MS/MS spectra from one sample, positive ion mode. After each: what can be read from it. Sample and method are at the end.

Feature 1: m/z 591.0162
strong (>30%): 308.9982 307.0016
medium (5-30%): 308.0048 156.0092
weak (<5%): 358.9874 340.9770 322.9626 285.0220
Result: Composition C20H18Cl2N8NaO4S2+; not identified further. Elutes at 178 s.

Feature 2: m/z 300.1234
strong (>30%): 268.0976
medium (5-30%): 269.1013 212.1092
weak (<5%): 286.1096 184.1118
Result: C17H18NO4+; most likely C17H17NO4 as [M+H]+. No structure assigned. Elutes at 291 s.
Candidates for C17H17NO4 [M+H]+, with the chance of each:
COC(=O)c1cc2cc3c4c(c2oc1=O)CCCN4CCC3 (in silico), p=0.20
other, p=0.80

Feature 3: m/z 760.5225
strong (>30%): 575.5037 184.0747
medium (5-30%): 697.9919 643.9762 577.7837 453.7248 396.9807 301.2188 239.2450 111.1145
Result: [M+H]+ of PC O-36:8, C44H74NO7P (rule-based lipid annotation). Elutes at 328 s.

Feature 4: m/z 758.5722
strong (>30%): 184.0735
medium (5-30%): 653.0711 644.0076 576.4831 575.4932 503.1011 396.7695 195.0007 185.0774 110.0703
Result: [M+H]+ of PC 34:2, C42H80NO8P (rule-based lipid annotation). Elutes at 353 s.

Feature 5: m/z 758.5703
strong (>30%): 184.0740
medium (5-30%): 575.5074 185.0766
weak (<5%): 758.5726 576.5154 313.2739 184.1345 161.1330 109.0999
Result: Fragments are those of a phosphatidylcholine. Mass fits PC 34:2, C42H80NO8P, as [M+H]+. Elutes at 381 s.

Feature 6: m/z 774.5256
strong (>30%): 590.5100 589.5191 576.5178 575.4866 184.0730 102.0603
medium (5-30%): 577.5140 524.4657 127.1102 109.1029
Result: phosphatidylserine; PS 35:2; C41H76NO10P; [M+H]+. Elutes at 431 s.

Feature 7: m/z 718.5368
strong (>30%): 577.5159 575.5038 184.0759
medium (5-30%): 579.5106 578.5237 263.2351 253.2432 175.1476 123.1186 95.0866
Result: Fragment formulas: 577.5159 C37H69O4+, 184.0759 C12H10NO+. Composition C39H77NO8P+; not identified further. Likely class: Glycerophospholipids. Elutes at 445 s.

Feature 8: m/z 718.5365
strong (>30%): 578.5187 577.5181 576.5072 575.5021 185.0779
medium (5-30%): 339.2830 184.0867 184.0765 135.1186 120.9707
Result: Composition C39H77NO8P+; not identified further. Elutes at 466 s.

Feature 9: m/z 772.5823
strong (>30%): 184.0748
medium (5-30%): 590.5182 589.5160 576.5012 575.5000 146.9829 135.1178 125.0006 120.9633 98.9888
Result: C43H83NO8P+; most likely C43H82NO8P as [M+H]+. No structure assigned. Likely class: Glycerophospholipids. Elutes at 486 s.

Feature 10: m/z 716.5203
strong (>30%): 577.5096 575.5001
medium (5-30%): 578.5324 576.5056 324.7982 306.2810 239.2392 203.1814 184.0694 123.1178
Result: Composition C39H75NO8P+; not identified further. Elutes at 490 s.

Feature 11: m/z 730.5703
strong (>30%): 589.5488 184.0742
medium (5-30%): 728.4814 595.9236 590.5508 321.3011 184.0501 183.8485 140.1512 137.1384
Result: Composition C41H81NO7P+; not identified further. Elutes at 499 s.

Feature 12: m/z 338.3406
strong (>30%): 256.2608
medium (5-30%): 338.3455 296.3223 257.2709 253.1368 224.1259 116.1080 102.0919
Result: C22H44NO+; most likely C22H43NO as [M+H]+. No structure assigned. Elutes at 499 s.
Candidates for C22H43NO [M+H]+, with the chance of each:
N-cyclohexylhexadecanamide, CCCCCCCCCCCCCCCC(=O)NC1CCCCC1, p=0.51
other, p=0.49

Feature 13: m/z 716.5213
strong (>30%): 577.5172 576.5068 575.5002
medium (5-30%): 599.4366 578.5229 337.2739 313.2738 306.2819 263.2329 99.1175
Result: Fragments: 577.5172 C37H69O4+, 576.5068 C33H71NO4P+, 575.5002 C37H67O4+, 337.2739 C21H37O3+. Composition C39H75NO8P+; not identified further. Elutes at 522 s.

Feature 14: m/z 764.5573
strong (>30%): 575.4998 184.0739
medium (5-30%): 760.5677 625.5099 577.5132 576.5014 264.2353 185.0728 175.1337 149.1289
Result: Level 3: PC O-36:6 | C44H78NO7P | [M+H]+. Elutes at 526 s.

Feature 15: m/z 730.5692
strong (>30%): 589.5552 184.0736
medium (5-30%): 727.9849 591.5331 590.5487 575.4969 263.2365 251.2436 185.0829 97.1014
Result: Fragment formulas: 591.5331 C38H71O4+, 589.5552 C39H73O3+, 184.0736 C5H15NO4P+. Ion formula probably C41H81NO7P+. Likely class: Glycerophospholipids. Elutes at 531 s.

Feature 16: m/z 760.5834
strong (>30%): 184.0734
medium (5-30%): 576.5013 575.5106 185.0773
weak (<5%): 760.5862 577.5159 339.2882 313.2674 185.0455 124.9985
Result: PC 34:1, C42H82NO8P, [M+H]+; phosphatidylcholine by its class-specific fragments. Elutes at 543 s.

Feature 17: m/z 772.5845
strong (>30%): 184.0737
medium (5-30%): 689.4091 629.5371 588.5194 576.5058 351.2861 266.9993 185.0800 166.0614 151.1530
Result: Composition C43H83NO8P+; not identified further. Likely class: Glycerophospholipids. Elutes at 556 s.

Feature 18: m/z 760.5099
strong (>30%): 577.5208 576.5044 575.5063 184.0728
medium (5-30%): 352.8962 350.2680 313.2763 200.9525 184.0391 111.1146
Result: Level 3: PS 34:2 | C40H74NO10P | [M+H]+. Only the total of carbons and double bonds is known. Elutes at 732 s.

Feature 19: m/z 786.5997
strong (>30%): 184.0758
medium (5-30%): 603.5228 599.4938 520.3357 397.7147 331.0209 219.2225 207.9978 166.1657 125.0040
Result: Fragments: 520.3357 C26H51NO7P+, 184.0758 C12H10NO+. Composition C44H85NO8P+; not identified further. Elutes at 739 s.

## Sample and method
MS platform: maXis
Method: C18 UHPLC, maXis Q-TOF ESI
Run type: standard
Project: 20180213 NSF FGA metadata MassIVE
Accession: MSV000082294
